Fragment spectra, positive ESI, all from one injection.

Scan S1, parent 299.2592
# large, >50%
299.2596 [C18H35O3+ precursor]
# medium, 10-50%
243.2331 [C15H31O2+ (C3H4O lost)]	95.0860 [C7H11+]
# small, <10%
109.1017 [C8H13+]	225.2225 [C15H29O+ (C3H6O2 lost)]	123.1175 [C9H15+]	97.1017 [C7H13+]	137.1333 [C10H17+]	111.1174 [C8H15+]	103.0759 [C5H11O2+]	125.1332 [C9H17+]	207.2125 [C15H27+ (C3H8O3 lost)]	151.1488 [C11H19+]	117.0915 [C6H13O2+]
ID: Ion formula C18H35O3+; adduct and structure open. Likely class: Glycerolipids. (p = 0.99). RT = 1372 s

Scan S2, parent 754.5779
# large, >50%
363.2914 [C23H39O3+]
# medium, 10-50%
392.2946 [C20H43NO4P+]	294.3172 [C20H40N+]	271.2437 [C20H31+]	205.1962 [C15H25+]
# small, <10%
93.0704 [C7H9+]	129.0554 [C6H9O3+]	121.1019 [C9H13+]	95.0861 [C7H11+]	107.0861 [C8H11+]	135.1177 [C10H15+]	109.1018 [C8H13+]	159.1178 [C12H15+]	123.1175	131.0863	145.1021	119.0862	97.0653
ID: Ion formula C43H81NO7P+; adduct and structure open. Likely class: Glycerophospholipids. (p = 1.00). RT = 1375 s

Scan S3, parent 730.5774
# large, >50%
367.3221 [C23H43O3+]
# medium, 10-50%
339.2908 [C21H39O3+]	364.2627 [C18H39NO4P+]
# small, <10%
266.2855 [C18H36N+]	293.2852	95.0860	97.1016	313.2750	109.1016	392.2943
ID: Ion formula C41H81NO7P+; adduct and structure open. Likely class: Glycerophospholipids. (p = 0.99). RT = 1382 s

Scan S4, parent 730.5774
# large, >50%
367.3251 [C26H41N+•]
# medium, 10-50%
712.5818	392.2974 [C27H38NO+]
# small, <10%
339.3258	266.3094	418.3713 [C27H48NO2+]
ID: Ion formula C41H81NO7P+; adduct and structure open. Likely class: Glycerophospholipids. (p = 0.97). RT = 1382 s

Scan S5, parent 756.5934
# large, >50%
367.3223 [C23H43O3+]
# medium, 10-50%
339.2910 [C21H39O3+]	390.2786 [C20H41NO4P+]
# small, <10%
292.3013 [C20H38N+]	95.0860	293.2854	97.1016	109.1016	135.1176	418.3107	121.1018	311.2603
ID: Ion formula C43H83NO7P+; adduct and structure open. Likely class: Glycerophospholipids. (p = 0.99). RT = 1387 s

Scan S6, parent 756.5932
# large, >50%
393.3387 [C25H45O3+]
# medium, 10-50%
367.3228 [C23H43O3+]	164.0094	712.5372	364.2633 [C18H39NO4P+]	592.5782	713.5403 [C40H76NO7P+•]
# small, <10%
266.2859 [C18H36N+]	593.5811	339.2914 [C21H39O3+]	120.9668	95.0861 [C7H11+]	365.3070 [C23H41O3+]	390.2794 [C20H41NO4P+]	109.1018 [C8H13+]	97.1017	614.5557	145.9985
ID: Ion formula C43H83NO7P+; adduct and structure open. (p = 0.98). RT = 1396 s

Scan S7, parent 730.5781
# large, >50%
367.3224 [C23H43O3+]	339.2910 [C21H39O3+]
# medium, 10-50%
364.2629 [C18H39NO4P+]	392.2942 [C20H43NO4P+]
# small, <10%
266.2855 [C18H36N+]	294.3179	712.5690	311.2596	293.2854
ID: Ion formula C41H81NO7P+; adduct and structure open. Likely class: Glycerophospholipids. (p = 0.99). RT = 1400 s

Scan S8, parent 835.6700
# large, >50%
652.6042
# medium, 10-50%
776.5977 [C44H84NNaO6P+ (C3H9N lost)]	653.6075	146.9827 [C2H5NaO4P+]	777.6007
# small, <10%
835.6713 [C47H93N2NaO6P+ precursor]	630.6223	612.6116
ID: Likely formula C47H93N2O6P ([M+Na]+, ion C47H93N2NaO6P+). Likely class: Sphingolipids. (p = 0.95). RT = 1401 s

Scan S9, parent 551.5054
# large, >50%
551.5068 [C35H67O4+ precursor]
# medium, 10-50%
95.0861 [C7H11+]	239.2385 [C16H31O+]	109.1018 [C8H13+]	123.1176 [C9H15+]	97.1017 [C7H13+]
# small, <10%
137.1334 [C10H17+]	111.1175 [C8H15+]	221.2279 [C16H29+]	151.1490 [C11H19+]	125.1332 [C9H17+]	165.1649 [C12H21+]	211.2070 [C14H27O+]	99.1174	139.1489	179.1807	267.2689	99.0809
ID: Ion formula C35H67O4+; adduct and structure open. (p = 1.00). RT = 1402 s

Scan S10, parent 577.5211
# large, >50%
577.5227 [C37H69O4+ precursor]
# medium, 10-50%
95.0861 [C7H11+]	109.1018 [C8H13+]	97.1017 [C7H13+]	265.2543 [C18H33O+]	239.2385 [C16H31O+]	123.1176 [C9H15+]	135.1177 [C10H15+]	121.1019 [C9H13+]
# small, <10%
111.1175 [C8H15+]	247.2436 [C18H31+]	149.1335 [C11H17+]	137.1333 [C10H17+]	151.1491 [C11H19+]	165.1649 [C12H21+]	107.0862 [C8H11+]	125.1333 [C9H17+]	93.0705 [C7H9+]
ID: Ion formula C37H69O4+; adduct and structure open. Likely class: Glycerolipids. (p = 1.00). RT = 1404 s

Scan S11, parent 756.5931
# large, >50%
365.3066 [C23H41O3+]
# medium, 10-50%
393.3382 [C25H45O3+]	337.2752 [C21H37O3+]	392.2942 [C20H43NO4P+]	294.3170 [C20H40N+]
# small, <10%
367.3223 [C23H43O3+]	95.0860 [C7H11+]	109.1016 [C8H13+]	97.1016 [C7H13+]	364.2636 [C18H39NO4P+]	123.1176	164.0092	121.1018	592.5782	712.5361	135.1176	420.3255	266.2858
ID: Ion formula C43H83NO7P+; adduct and structure open. Likely class: Glycerophospholipids. (p = 1.00). RT = 1407 s

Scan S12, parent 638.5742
# large, >50%
339.2910 [C21H39O3+]
# medium, 10-50%
603.5383 [C39H71O4+ (H2O + NH3 lost)]
# small, <10%
265.2537 [C18H33O+]	135.1179 [C10H15+]	109.1020 [C8H13+]	95.0860 [C7H11+]	97.1016 [C7H13+]	247.2431	121.1018	123.1173	149.1331	367.3231	311.2604	111.1173	283.2623	184.0718
ID: Head-group and chain ions give diacylglycerol: DG 18:1_18:1, C39H72O5, [M+NH4]+. RT = 1409 s

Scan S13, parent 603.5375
# large, >50%
603.5382 [C39H71O4+ precursor]
# medium, 10-50%
95.0861 [C7H11+]	265.2542 [C18H33O+]	97.1017 [C7H13+]	109.1018 [C8H13+]	135.1176 [C10H15+]	121.1019 [C9H13+]	247.2435 [C18H31+]	149.1333 [C11H17+]	111.1175 [C8H15+]	123.1176 [C9H15+]
# small, <10%
107.0861 [C8H11+]	93.0704 [C7H9+]	163.1491 [C12H19+]	137.1333 [C10H17+]	165.1648 [C12H21+]	151.1491 [C11H19+]	139.1126 [C9H15O+]
ID: Ion formula C39H71O4+; adduct and structure open. Likely class: Glycerolipids. (p = 1.00). RT = 1410 s

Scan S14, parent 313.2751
# large, >50%
313.2758 [C19H37O3+ precursor]
# medium, 10-50%
95.0861 [C7H11+]	257.2491 [C16H33O2+ (C3H4O lost)]
# small, <10%
109.1018 [C8H13+]	239.2383 [C16H31O+ (C3H6O2 lost)]	97.1017 [C7H13+]	123.1175 [C9H15+]	137.1334 [C10H17+]	103.0760 [C5H11O2+]	111.1174 [C8H15+]	221.2273 [C16H29+ (C3H8O3 lost)]	125.1332 [C9H17+]	165.1647 [C12H21+]	151.1489 [C11H19+]
ID: Ion formula C19H37O3+; adduct and structure open. Likely class: Glycerolipids. (p = 1.00). RT = 1412 s

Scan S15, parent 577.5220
# large, >50%
577.5205 [C37H69O4+ precursor]
# medium, 10-50%
95.0859 [C7H11+]	109.1016 [C8H13+]	97.1016 [C7H13+]	135.1174 [C10H15+]	123.1174 [C9H15+]	121.1017 [C9H13+]	265.2538 [C18H33O+]
# small, <10%
239.2380 [C16H31O+]	111.1173 [C8H15+]	137.1331 [C10H17+]	149.1332 [C11H17+]	247.2431 [C18H31+]	151.1488 [C11H19+]	237.2223 [C16H29O+]	107.0860 [C8H11+]	93.0702 [C7H9+]	165.1649 [C12H21+]
ID: Ion formula C37H69O4+; adduct and structure open. Likely class: Glycerolipids. (p = 1.00). RT = 1414 s

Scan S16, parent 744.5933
# large, >50%
367.3224 [C23H43O3+]
# medium, 10-50%
381.3381 [C24H45O3+]	353.3067 [C22H41O3+]	184.0743 [C5H15NO4P+]	378.2786 [C19H41NO4P+]
# small, <10%
280.3013 [C19H38N+]	339.2912 [C21H39O3+]	364.2631 [C18H39NO4P+]	95.0860 [C7H11+]	97.1016 [C7H13+]	266.2856 [C18H36N+]	109.1017 [C8H13+]	293.2856	121.1017	135.1176	111.1174	392.2940	149.1332
ID: Likely formula C42H82NO7P ([M+H]+, ion C42H83NO7P+). Likely class: Glycerophospholipids. (p = 1.00). RT = 1416 s

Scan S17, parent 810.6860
# large, >50%
751.5687	146.9826	627.5923
# medium, 10-50%
626.5883	264.2701 [C18H34N+]	605.5930	750.5843
# small, <10%
282.2808 [C18H36NO+]	184.0751	262.2552 [C18H32N+]	252.2699	208.0002	630.6187	263.2575	213.9495
ID: Lipid: HexCer 18:1;O2/24:1 (C48H91NO8, [M+H]+). RT = 1418 s

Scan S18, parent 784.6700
# large, >50%
392.3278	725.5505	146.9827	393.3329	264.2697 [C18H34N+]	391.3232 [C25H43O3+]
# medium, 10-50%
184.0744	579.5788	364.2948	643.6080	207.9996	95.0861 [C7H11+]	365.2963	363.2897	601.5264	109.1019 [C8H13+]
# small, <10%
282.2806 [C18H36NO+]	295.3214
ID: HexCer 18:1;O2/22:0, C46H89NO8, [M+H]+; hexosylceramide by its class-specific fragments. RT = 1419 s

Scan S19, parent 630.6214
# large, >50%
264.2700 [C18H34N+]
# medium, 10-50%
282.2806 [C18H36NO+]	252.2700 [C17H34N+]
# small, <10%
612.6115
ID: Ion formula C42H80NO2+; adduct and structure open. Likely class: Sphingolipids. (p = 1.00). RT = 1420 s

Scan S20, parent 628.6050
# large, >50%
262.2542 [C18H32N+]
# medium, 10-50%
280.2648 [C18H34NO+]	250.2542 [C17H32N+]
# small, <10%
264.2699 [C18H34N+]	628.6077 [C42H78NO2+ precursor]	610.5947
ID: Ion formula C42H78NO2+; adduct and structure open. (p = 1.00). RT = 1429 s

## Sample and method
Sample origin: Homo sapiens
Mass spectrometer: LTQ Orbitrap Velos
Time: 48 h
Treatment: viral protein NSP5 C145A mutant plasmid
Strain: HEK293T
Material: cells
Title: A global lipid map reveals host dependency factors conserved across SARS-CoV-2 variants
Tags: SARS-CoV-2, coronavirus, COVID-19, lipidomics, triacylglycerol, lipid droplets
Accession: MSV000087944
